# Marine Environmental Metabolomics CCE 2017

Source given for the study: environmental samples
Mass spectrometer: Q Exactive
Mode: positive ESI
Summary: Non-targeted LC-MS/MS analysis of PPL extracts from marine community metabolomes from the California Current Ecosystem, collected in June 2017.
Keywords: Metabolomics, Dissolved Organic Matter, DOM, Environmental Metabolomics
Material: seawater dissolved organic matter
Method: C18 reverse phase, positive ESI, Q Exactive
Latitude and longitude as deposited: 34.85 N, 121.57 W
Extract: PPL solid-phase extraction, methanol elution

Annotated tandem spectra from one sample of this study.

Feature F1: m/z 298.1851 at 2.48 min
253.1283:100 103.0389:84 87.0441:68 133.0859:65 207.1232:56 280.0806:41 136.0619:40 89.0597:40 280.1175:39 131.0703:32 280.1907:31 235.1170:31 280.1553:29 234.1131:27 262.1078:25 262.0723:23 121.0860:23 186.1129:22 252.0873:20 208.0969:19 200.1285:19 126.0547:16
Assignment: Ion formula C12H28NO7+; adduct and structure open.

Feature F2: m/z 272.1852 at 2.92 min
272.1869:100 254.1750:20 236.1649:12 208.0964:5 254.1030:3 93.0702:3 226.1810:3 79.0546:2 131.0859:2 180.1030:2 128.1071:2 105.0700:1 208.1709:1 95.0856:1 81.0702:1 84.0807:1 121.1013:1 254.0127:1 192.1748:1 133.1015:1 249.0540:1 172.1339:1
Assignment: Likely formula C14H25NO4 ([M+H]+, ion C14H26NO4+).

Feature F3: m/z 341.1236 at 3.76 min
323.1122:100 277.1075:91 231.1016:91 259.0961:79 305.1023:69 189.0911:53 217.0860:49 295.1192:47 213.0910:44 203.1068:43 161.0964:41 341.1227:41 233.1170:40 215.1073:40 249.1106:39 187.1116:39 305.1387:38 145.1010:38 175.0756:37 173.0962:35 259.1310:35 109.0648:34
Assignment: Likely formula C16H20O8 ([M+H]+, ion C16H21O8+).

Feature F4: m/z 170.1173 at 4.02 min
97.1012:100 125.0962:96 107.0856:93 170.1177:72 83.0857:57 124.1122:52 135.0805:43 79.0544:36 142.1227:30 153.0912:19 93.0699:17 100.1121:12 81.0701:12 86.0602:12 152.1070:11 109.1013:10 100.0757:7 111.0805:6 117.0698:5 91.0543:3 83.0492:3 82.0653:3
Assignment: Ion formula C9H16NO2+; adduct and structure open.

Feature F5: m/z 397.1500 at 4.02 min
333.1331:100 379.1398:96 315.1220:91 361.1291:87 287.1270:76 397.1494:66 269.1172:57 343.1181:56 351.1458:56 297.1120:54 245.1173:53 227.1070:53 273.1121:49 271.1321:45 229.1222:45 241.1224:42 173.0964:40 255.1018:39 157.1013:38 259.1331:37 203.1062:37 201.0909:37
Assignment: Main product ions: 379.1398 C19H23O8+, 333.1331 C18H21O6+, 315.1220 C18H19O5+. Likely formula C19H24O9 ([M+H]+, ion C19H25O9+).

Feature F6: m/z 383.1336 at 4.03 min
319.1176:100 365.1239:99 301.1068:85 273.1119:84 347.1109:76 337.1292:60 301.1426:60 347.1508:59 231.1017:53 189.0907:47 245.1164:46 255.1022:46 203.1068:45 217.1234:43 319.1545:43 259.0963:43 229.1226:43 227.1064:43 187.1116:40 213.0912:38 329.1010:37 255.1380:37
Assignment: No confident match or formula.

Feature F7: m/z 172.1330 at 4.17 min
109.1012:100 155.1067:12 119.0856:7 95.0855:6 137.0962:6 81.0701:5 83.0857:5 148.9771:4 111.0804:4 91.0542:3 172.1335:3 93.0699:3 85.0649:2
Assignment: Fragment formulas: 155.1067 C9H15O2+, 119.0856 C9H11+, 109.1012 C8H13+. Likely formula C9H14O2 ([M+NH4]+, ion C9H18NO2+).

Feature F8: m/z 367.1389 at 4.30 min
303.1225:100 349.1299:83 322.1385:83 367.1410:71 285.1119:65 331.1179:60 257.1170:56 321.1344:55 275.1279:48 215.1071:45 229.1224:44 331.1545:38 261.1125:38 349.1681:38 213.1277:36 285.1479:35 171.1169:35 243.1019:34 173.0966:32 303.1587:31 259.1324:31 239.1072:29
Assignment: Ion formula C18H23O8+; adduct and structure open. May be an in-source fragment.
